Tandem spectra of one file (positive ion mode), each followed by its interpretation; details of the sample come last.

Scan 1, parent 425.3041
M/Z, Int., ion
57.0701, 19, C4H9+
69.0698, 100, C5H9+
81.0698, 25, C6H9+
83.0854, 39, C6H11+
93.0697, 11, C7H9+
95.0853, 25, C7H11+
107.0854, 18, C8H11+
109.1010, 15, C8H13+
119.0854, 12, C9H11+
121.1008, 12, C9H13+
133.1009, 11, C10H13+
145.1009, 17, C11H13+
147.1165, 11, C11H15+
157.1008, 11, C12H13+
159.1164, 13, C12H15+
171.1165, 11, C13H15+
173.0956, 14, C12H13O+
183.1166, 11, C14H15+
197.1321, 11, C15H17+
239.1426, 23, C17H19O+
265.1585, 12, C19H21O+
283.1689, 16, C19H23O2+
299.1639, 12, C19H23O3+
379.2999, 11, C27H39O+ (CH2O2 lost)
384.1600, 17, 
389.2834, 17, C28H37O+ (2 H2O lost)
407.2938, 49, C28H39O2+ (H2O lost)
425.3040, 94, C28H41O3+ precursor
Which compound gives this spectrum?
Ion formula C28H41O3+; adduct and structure open. Likely class: Steroids and steroid derivatives. Confidence 1.00. Retention 447 s.

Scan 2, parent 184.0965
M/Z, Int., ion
72.0807, 3, C4H10N+
79.0541, 2, C6H7+
81.0698, 7, C6H9+
83.0489, 3, C5H7O+
93.0698, 3, C7H9+ (C2H5NO3 lost)
97.0646, 5, C6H9O+ (C3H5NO2 lost)
100.0755, 2, C5H10NO+ (C4H4O2 lost)
111.0803, 2, C7H11O+ (C2H3NO2 lost)
114.9561, 2, 
116.9716, 2, 
117.9795, 3, 
121.0646, 3, C8H9O+ (CH5NO2 lost)
121.1010, 8, 
123.1165, 3, 
124.0754, 2, C7H10NO+ (C2H4O2 lost)
125.0595, 26, C7H9O2+ (C2H5NO lost)
129.0181, 3, 
139.0751, 35, C8H11O2+ (CH3NO lost)
141.0543, 3, C7H9O3+ (C2H5N lost)
141.9831, 2, 
142.0494, 6, C6H8NO3+ (C3H6 lost)
142.0860, 5, C7H12NO2+ (C2H2O lost)
143.0704, 4, C7H11O3+ (C2H3N lost)
157.0857, 5, C8H13O3+ (HCN lost)
166.0856, 9, C9H12NO2+ (H2O lost)
167.0699, 21, C9H11O3+ (NH3 lost)
167.1062, 5, 
184.0965, 100, C9H14NO3+ precursor
Annotation?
Ion formula C9H14NO3+; adduct and structure open. Confidence 0.99. Retention 448 s.

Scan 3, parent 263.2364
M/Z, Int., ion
57.0701, 8, C4H9+
67.0543, 37, C5H7+
69.0698, 9, C5H9+
79.0542, 7, C6H7+
81.0698, 59, C6H9+
83.0854, 12, C6H11+
91.0540, 6, C7H7+
93.0697, 13, C7H9+
95.0854, 61, C7H11+
97.1011, 7, C7H13+
105.0697, 6, C8H9+
107.0854, 12, C8H11+
109.1010, 42, C8H13+
119.0855, 8, C9H11+
121.1010, 16, C9H13+
123.1166, 24, C9H15+
133.1010, 13, C10H13+
135.1166, 10, C10H15+
137.1323, 10, C10H17+
147.1165, 10, C11H15+
149.1322, 10, C11H17+
151.1478, 7, C11H19+
161.1322, 12, C12H17+
163.1478, 10, C12H19+
165.1636, 8, C12H21+ (C6H10O lost)
175.1477, 9, C13H19+ (C5H12O lost)
245.2260, 30, C18H29+ (H2O lost)
263.2365, 100, C18H31O+ precursor
Which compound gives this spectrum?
Ion formula C18H31O+; adduct and structure open. Likely class: Fatty Acyls. Confidence 1.00. Retention 449 s.

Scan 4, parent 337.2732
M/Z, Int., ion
55.0545, 14, C4H7+
57.0337, 14, C3H5O+
57.0701, 5, C4H9+
67.0542, 34, C5H7+
69.0698, 28, C5H9+
79.0541, 7, C6H7+
81.0698, 45, C6H9+
83.0854, 21, C6H11+
91.0540, 5, C7H7+
93.0697, 12, C7H9+
95.0854, 42, C7H11+
97.0646, 4, C6H9O+
97.1010, 12, C7H13+
105.0697, 5, C8H9+
107.0853, 9, C8H11+
109.1010, 21, C8H13+
119.0854, 7, C9H11+
121.1009, 9, C9H13+
123.1166, 11, C9H15+
133.1010, 7, C10H13+
135.1166, 6, C10H15+
137.1322, 4, C10H17+
147.1165, 5, C11H15+
161.1321, 4, C12H17+
182.0808, 4, 
196.1118, 5, 
263.2364, 6, C18H31O+ (C3H6O2 lost)
337.2729, 100, C21H37O3+ precursor
What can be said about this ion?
Ion formula C21H37O3+; adduct and structure open. Confidence 1.00. Retention 450 s.

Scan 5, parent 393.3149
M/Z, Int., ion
57.0701, 26, C4H9+
69.0698, 100, C5H9+
71.0855, 14, C5H11+
81.0697, 18, C6H9+
83.0854, 34, C6H11+
95.0854, 18, C7H11+
109.1011, 15, C8H13+
123.1165, 21, C9H15+
125.1323, 11, C9H17+
149.0230, 21, 
150.0263, 13, 
157.1008, 19, C12H13+
175.1115, 14, C12H15O+
182.1174, 32, 
209.1320, 10, C16H17+
213.1632, 12, C16H21+
223.1481, 10, C17H19+
225.1633, 10, C17H21+
235.1476, 10, C18H19+
249.1633, 36, C19H21+
250.1696, 14, 
251.1789, 25, C19H23+
267.1738, 21, C19H23O+
269.1888, 11, C19H25O+
291.2101, 11, C22H27+
375.3036, 66, C28H39+ (H2O lost)
376.3098, 16, 
393.3137, 85, C28H41O+ precursor
Best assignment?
Ion formula C28H41O+; adduct and structure open. Likely class: Steroids and steroid derivatives. Confidence 0.96. Retention 450 s.

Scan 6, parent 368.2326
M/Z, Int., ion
69.0699, 8, C5H9+
81.0698, 3, 
84.0806, 1, 
86.0963, 2, C5H12N+
95.0854, 2, 
116.1068, 6, 
123.1166, 4, 
130.0649, 86, C9H8N+
131.0683, 5, 
132.0806, 5, 
141.1019, 1, 
143.0726, 3, 
144.0806, 22, 
145.0839, 1, 
170.0599, 2, C11H8NO+
171.0916, 2, C11H11N2+
198.1275, 100, C14H16N+
199.1309, 10, 
249.0649, 2, 
283.2626, 4, 
298.1544, 2, 
300.1700, 32, C17H22N3O2+ (C5H8 lost)
301.1735, 4, 
312.1700, 25, C18H22N3O2+ (C4H8 lost)
313.1733, 3, 
316.2106, 3, 
324.3253, 4, 
340.3206, 3, 
Best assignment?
Level 3: related to the [M+H]+ ion of Tryprostatin B, CC(C)=CCc1[nH]c2ccccc2c1CC1NC(=O)C2CCCN2C1=O, with +CH4 (+16.0313 Da). So [M+H]+ of C22H29N3O2. Treat the relationship as a lead only. Retention 451 s.

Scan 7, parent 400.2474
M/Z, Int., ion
79.0541, 8, C6H7+
81.0698, 11, C6H9+
84.0443, 12, C4H6NO+
93.0697, 7, C7H9+
95.0853, 9, C7H11+
105.0697, 21, C8H9+
107.0853, 18, C8H11+
109.1010, 7, C8H13+
119.0853, 8, C9H11+
121.1010, 7, C9H13+
131.0853, 8, C10H11+
133.1010, 6, C10H13+
145.1010, 28, C11H13+
152.0340, 9, C7H6NO3+
152.0702, 7, C8H10NO2+
159.1165, 13, C12H15+
163.1479, 6, C12H19+
178.0860, 15, C10H12NO2+
182.0808, 7, C9H12NO3+
188.0550, 10, 
196.0966, 37, C10H14NO3+
200.0914, 7, 
201.1634, 100, C15H21+
202.1668, 10, 
229.1946, 7, 
332.1852, 7, C19H26NO4+ (C5H8 lost)
382.2361, 20, C24H32NO3+ (H2O lost)
400.2467, 41, C24H34NO4+ precursor
Which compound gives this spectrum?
[M+H]+, C24H33NO4, C1(C)(C(O)=C2C(=O)C(C(C)O)N=C2O)C(C=CC=CC)C=CC2CC(C)CCC21, Altersetin [level 2] Could also be CC=CC=CC1C=CC2CC(C)CCC2C1(C)C(=O)c1c(O)[nH]c(C(C)O)c1O. Retention 451 s.

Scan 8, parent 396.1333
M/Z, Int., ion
67.0542, 9, 
69.0698, 18, 
81.0697, 10, 
83.0854, 10, 
91.0541, 7, 
93.0697, 29, 
95.0853, 17, 
105.0333, 30, C7H5O+
107.0489, 7, C7H7O+
109.1010, 10, 
111.0802, 7, 
120.0805, 65, C8H10N+
121.0645, 14, 
139.0751, 13, 
148.0753, 10, C9H10NO+
153.0543, 31, 
233.0703, 17, C15H9N2O+
249.0654, 48, C15H9N2O2+
275.1272, 29, 
278.0917, 100, C16H12N3O2+
279.0952, 9, 
310.1092, 9, 
311.1169, 29, C21H15N2O+ (C3H3NO2 lost)
337.0959, 20, C22H13N2O2+ (C2H5NO lost)
339.1118, 57, C22H15N2O2+ (C2H3NO lost)
340.1141, 8, 
365.0908, 11, C23H13N2O3+ (CH5N lost)
396.1333, 43, C24H18N3O3+ precursor
What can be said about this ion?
C24H17N3O3, [M+H]+: 6'-methyl-3-phenylspiro[oxirane-2,7'-quinazolino[3,2-a][1,4]benzodiazepine]-5',13'-dione or an isomer (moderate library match). CN1C(=O)c2ccccc2-n2c(nc3ccccc3c2=O)C12OC2c1ccccc1. Belongs to Organoheterocyclic compounds > Pyrimidodiazepines. Retention 452 s.

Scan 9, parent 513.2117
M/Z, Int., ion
59.0481, 6, C3H7O+
67.0530, 2, 
69.0686, 5, 
81.0684, 4, 
95.0840, 4, 
120.0805, 13, C8H10N+
131.0489, 34, C9H7O+
133.0743, 2, 
145.0758, 21, C9H9N2+
153.0540, 3, 
157.0743, 3, 
233.1069, 6, C16H13N2+
261.1019, 36, C17H13N2O+
262.1071, 7, 
263.1177, 7, C17H15N2O+
275.1174, 100, C18H15N2O+
276.1207, 12, 
302.1272, 3, 
325.2127, 7, 
330.1228, 9, C20H16N3O2+
385.2334, 11, 
411.2880, 4, 
471.3079, 12, 
472.3117, 5, 
477.1913, 11, C29H25N4O3+ (2 H2O lost)
481.2964, 2, 
495.2016, 55, C29H27N4O4+ (H2O lost)
496.2048, 11, 
Identity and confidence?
C29H29N4O5+; most likely C29H28N4O5 as [M+H]+. No structure assigned. Likely class: Carboxylic acids and derivatives. Confidence 0.97. Retention 453 s.

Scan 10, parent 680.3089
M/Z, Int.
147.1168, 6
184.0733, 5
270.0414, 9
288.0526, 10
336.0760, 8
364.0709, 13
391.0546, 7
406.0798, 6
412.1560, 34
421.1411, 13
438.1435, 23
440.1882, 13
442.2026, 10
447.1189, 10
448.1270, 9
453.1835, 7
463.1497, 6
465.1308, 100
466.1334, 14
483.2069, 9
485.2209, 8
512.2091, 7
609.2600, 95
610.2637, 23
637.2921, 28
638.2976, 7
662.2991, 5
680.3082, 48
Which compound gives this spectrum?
No annotation. Retention 453 s.

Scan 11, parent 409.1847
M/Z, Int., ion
69.0699, 24, C5H9+
99.0439, 17, C5H7O2+
125.0595, 100, C7H9O2+
149.0959, 21, C10H13O+
165.0907, 15, C10H13O2+
175.0751, 19, C11H11O2+
193.1220, 12, C12H17O2+
203.1064, 13, C13H15O2+
215.1064, 10, C14H15O2+
217.1220, 22, C14H17O2+
229.1219, 12, C15H17O2+
231.1012, 20, C14H15O3+
245.1168, 19, C15H17O3+
257.1167, 26, C16H17O3+
275.1272, 15, C16H19O4+
285.1494, 11, 
295.1325, 13, C19H19O3+
309.1479, 12, C20H21O3+
313.1426, 23, C19H21O4+ (C2H8O4 lost)
327.1584, 23, C20H23O4+ (CH6O4 lost)
337.1425, 15, C21H21O4+ (H8O4 lost)
345.1688, 10, C20H25O5+ (CH2O2 + H2O lost)
355.1532, 41, C21H23O5+ (3 H2O lost)
367.1747, 12, C19H27O7+ (C2H2O lost)
373.1638, 22, C21H25O6+ (2 H2O lost)
391.1743, 11, C21H27O7+ (H2O lost)
391.2993, 9, 
409.1851, 13, C21H29O8+ precursor
What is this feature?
C21H29O8+; most likely C21H28O8 as [M+H]+. No structure assigned. Confidence 0.95. Retention 454 s.

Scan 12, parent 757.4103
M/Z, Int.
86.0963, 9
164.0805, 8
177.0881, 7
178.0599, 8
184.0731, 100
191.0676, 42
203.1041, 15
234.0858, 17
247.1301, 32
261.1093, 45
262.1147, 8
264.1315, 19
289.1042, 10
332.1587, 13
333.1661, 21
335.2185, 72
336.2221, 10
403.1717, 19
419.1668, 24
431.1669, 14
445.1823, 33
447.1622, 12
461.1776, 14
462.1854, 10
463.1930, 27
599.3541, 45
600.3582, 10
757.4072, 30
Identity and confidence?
Unassigned. Retention 455 s.

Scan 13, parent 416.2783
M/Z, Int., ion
58.0653, 9, 
69.0699, 6, C5H9+
81.0698, 8, C6H9+
95.0853, 8, C7H11+
105.0698, 7, C8H9+
107.0853, 6, C8H11+
109.1010, 7, C8H13+
119.0854, 13, C9H11+
145.1010, 6, C11H13+
156.1017, 27, C8H14NO2+
159.1167, 5, C12H15+
161.1322, 15, C12H17+
163.1478, 8, C12H19+
168.1016, 25, C9H14NO2+
182.1172, 7, C10H16NO2+
200.0915, 87, C9H14NO4+
213.1636, 7, C16H21+
214.1071, 13, C10H16NO4+
225.1631, 6, C17H21+
278.1745, 7, 
302.2107, 8, C19H28NO2+
326.2105, 14, C21H28NO2+ (C4H10O2 lost)
344.2214, 13, C21H30NO3+ (C4H8O lost)
374.2674, 7, C23H36NO3+ (C2H2O lost)
380.2587, 18, C25H34NO2+ (2 H2O lost)
398.2686, 100, C25H36NO3+ (H2O lost)
399.2720, 20, 
416.2796, 15, C25H38NO4+ precursor
Annotation?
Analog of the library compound (CCC(C)c1c(O)c(C(=O)C2C3C(C)CC(C)CC3C=CC2C2(C)OC2C)c(O)n1C); mass difference -14.0157, -CH2. That gives C25H37NO4 ([M+H]+). Probably one CH2 fewer (demethylated form or lower homolog); the site is not known. The formula is firmer than the structure. Retention 456 s.

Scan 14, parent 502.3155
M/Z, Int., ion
57.0337, 2, 
57.0701, 5, 
67.0542, 2, 
69.0334, 3, 
69.0698, 3, 
79.0541, 2, C6H7+
81.0698, 3, 
83.0854, 2, 
85.0283, 3, 
85.0646, 11, C5H9O+
91.0540, 7, C7H7+
93.0698, 3, 
107.0853, 2, 
109.0646, 4, C7H9O+
111.0802, 9, 
125.0959, 2, 
127.0751, 6, 
129.0907, 2, 
133.1009, 100, C10H13+
134.1043, 6, 
135.0800, 2, 
147.0803, 3, C10H11O+
149.0958, 30, C10H13O+
150.0992, 2, 
153.0907, 9, C9H13O2+
171.1012, 19, C9H15O3+
189.1118, 17, C9H17O4+
337.2001, 3, 
Best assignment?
C29H40O6, [M+NH4]+: CCCc1ccc(C2OC(C(O)CO)C3OC(c4ccc(CCC)cc4)OC(CCC)C3O2)cc1 or an isomer (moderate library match). Belongs to Benzenoids > Benzene and substituted derivatives. Retention 457 s.

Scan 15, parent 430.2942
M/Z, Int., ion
105.0697, 4, C8H9+
119.0852, 4, C9H11+
161.1321, 10, C12H17+
163.1478, 6, C12H19+
170.1172, 28, C9H16NO2+ from *c1c(O)c(C(C)CC)n(C)c1O
182.1172, 26, C10H16NO2+
196.0962, 7, C10H14NO3+ from *C(=O)c1c(O)c(C(C)CC)n(C)c1O
196.1329, 6, C11H18NO2+
213.1634, 5, C16H21+
214.1070, 100, C10H16NO4+
215.1104, 7, 
217.1947, 4, C16H25+
224.1637, 3, C13H22NO2+
225.1634, 6, C17H21+
231.1740, 4, C16H23O+
243.1738, 4, C17H23O+
261.1845, 4, C17H25O2+ from *C(=O)C1C2C(C)CC(C)CC2C=CC1C1(C)OC1C
316.2261, 7, C20H30NO2+
340.2261, 11, C22H30NO2+ (C4H10O2 lost)
355.2142, 3, 
358.2368, 12, C22H32NO3+ from *C1C=CC2CC(C)CC(C)C2C1C(=O)c1c(O)c(C(C)CC)n(C)c1O
384.2894, 5, C25H38NO2+ (CH2O2 lost)
388.2838, 5, C24H38NO3+ (C2H2O lost)
394.2731, 16, C26H36NO2+ (2 H2O lost)
395.2762, 3, 
412.2836, 81, C26H38NO3+ (H2O lost)
413.2870, 14, 
430.2939, 13, C26H40NO4+ precursor
Identity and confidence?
Level 2: C26H39NO4 | [M+H]+ | CCC(C)c1c(O)c(C(=O)C2C3C(C)CC(C)CC3C=CC2C2(C)OC2C)c(O)n1C. Retention 457 s.

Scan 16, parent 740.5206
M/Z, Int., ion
55.0545, 6, C4H7+
67.0542, 31, C5H7+
69.0699, 12, C5H9+
79.0540, 7, C6H7+
81.0697, 41, C6H9+
83.0855, 9, C6H11+
91.0540, 4, C7H7+
93.0697, 11, C7H9+
95.0854, 35, C7H11+
97.1011, 5, C7H13+
105.0696, 4, C8H9+
107.0854, 8, C8H11+
109.1010, 17, C8H13+
119.0854, 5, C9H11+
121.1009, 8, C9H13+
123.1167, 10, C9H15+
133.1011, 7, C10H13+
135.1167, 5, C10H15+
137.1324, 4, 
147.1165, 4, C11H15+
161.1318, 4, C12H17+
263.2364, 7, C18H31O+
303.0758, 13, 
306.2784, 45, C20H36NO+
307.2822, 6, 
337.2729, 10, C21H37O3+
599.5018, 100, C39H67O4+
600.5048, 31, 
What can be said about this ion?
Fragments are those of a phosphatidylethanolamine. Mass fits PE 36:4, C41H74NO8P, as [M+H]+. Retention 458 s.

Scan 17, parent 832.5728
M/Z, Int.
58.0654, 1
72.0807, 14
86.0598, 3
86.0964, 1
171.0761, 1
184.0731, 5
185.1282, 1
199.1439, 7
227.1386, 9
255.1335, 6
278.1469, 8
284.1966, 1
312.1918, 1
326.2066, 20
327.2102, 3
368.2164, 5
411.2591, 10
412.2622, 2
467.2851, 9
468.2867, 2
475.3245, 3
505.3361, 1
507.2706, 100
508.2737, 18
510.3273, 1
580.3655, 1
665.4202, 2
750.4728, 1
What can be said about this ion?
Not annotated. Retention 459 s.

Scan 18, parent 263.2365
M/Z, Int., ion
57.0701, 5, C4H9+
67.0542, 32, C5H7+
69.0699, 8, C5H9+
79.0541, 6, C6H7+
81.0698, 51, C6H9+
83.0853, 9, C6H11+
91.0540, 5, C7H7+
93.0698, 11, C7H9+
95.0854, 56, C7H11+
97.1010, 6, C7H13+
99.0804, 5, C6H11O+
107.0854, 10, C8H11+
109.1010, 37, C8H13+
119.0853, 6, C9H11+
121.1010, 13, C9H13+
123.1166, 20, C9H15+
133.1010, 10, C10H13+
135.1167, 9, C10H15+
137.1323, 10, C10H17+
147.1165, 8, C11H15+
149.1322, 8, C11H17+
151.1478, 7, C11H19+
161.1322, 9, C12H17+
163.1477, 9, C12H19+
165.1634, 9, C12H21+ (C6H10O lost)
175.1476, 7, C13H19+ (C5H12O lost)
245.2260, 31, C18H29+ (H2O lost)
263.2364, 100, C18H31O+ precursor
What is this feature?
Ion formula C18H31O+; adduct and structure open. Likely class: Fatty Acyls. May be an in-source fragment. Confidence 1.00. Retention 460 s.

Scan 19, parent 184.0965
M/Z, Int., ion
67.0542, 2, C5H7+
72.0807, 2, C4H10N+
81.0698, 6, C6H9+
83.0489, 3, C5H7O+
93.0697, 3, C7H9+ (C2H5NO3 lost)
97.0647, 5, C6H9O+ (C3H5NO2 lost)
100.0756, 2, C5H10NO+ (C4H4O2 lost)
114.9561, 3, 
115.9640, 3, 
116.9717, 5, 
117.9795, 5, 
121.0646, 3, C8H9O+ (CH5NO2 lost)
121.1010, 8, 
125.0595, 26, C7H9O2+ (C2H5NO lost)
132.9667, 4, 
139.0751, 34, C8H11O2+ (CH3NO lost)
139.9876, 3, 
141.0544, 4, C7H9O3+ (C2H5N lost)
141.9830, 4, 
142.0494, 7, C6H8NO3+ (C3H6 lost)
142.0861, 5, C7H12NO2+ (C2H2O lost)
143.0702, 4, C7H11O3+ (C2H3N lost)
157.0856, 5, C8H13O3+ (HCN lost)
161.9693, 2, 
166.0855, 8, C9H12NO2+ (H2O lost)
167.0699, 21, C9H11O3+ (NH3 lost)
167.1062, 5, 
184.0965, 100, C9H14NO3+ precursor
Which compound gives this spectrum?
Ion formula C9H14NO3+; adduct and structure open. Confidence 0.99. Retention 460 s.

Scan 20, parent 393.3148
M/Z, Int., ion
57.0701, 34, C4H9+
69.0699, 100, C5H9+
71.0855, 18, C5H11+
81.0698, 23, C6H9+
83.0853, 34, C6H11+
95.0854, 21, C7H11+
109.1010, 15, C8H13+
123.1165, 19, C9H15+
125.1323, 12, C9H17+
143.0854, 13, C11H11+
149.0230, 42, 
150.0263, 22, 
153.0544, 17, 
154.0488, 13, 
157.1010, 15, C12H13+
175.1117, 11, C12H15O+
182.1173, 75, 
195.1209, 11, 
196.0966, 20, 
213.1635, 25, C16H21+
225.1635, 19, C17H21+
249.1632, 26, C19H21+
251.1786, 18, C19H23+
267.1733, 18, C19H23O+
268.1801, 15, 
269.1889, 12, C19H25O+
375.3036, 53, C28H39+ (H2O lost)
393.3148, 81, C28H41O+ precursor
Annotation?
Ion formula C28H41O+; adduct and structure open. Likely class: Steroids and steroid derivatives. Confidence 0.96. Retention 462 s.

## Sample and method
Organism listed for the study: Alternaria
Mass spectrometer: Q Exactive
Method: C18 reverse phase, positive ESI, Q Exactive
Material: fungal culture extract
Time: 3 weeks
Extract: ethyl acetate
Title: Chemical and Genetic Fungal Diversity
Accession: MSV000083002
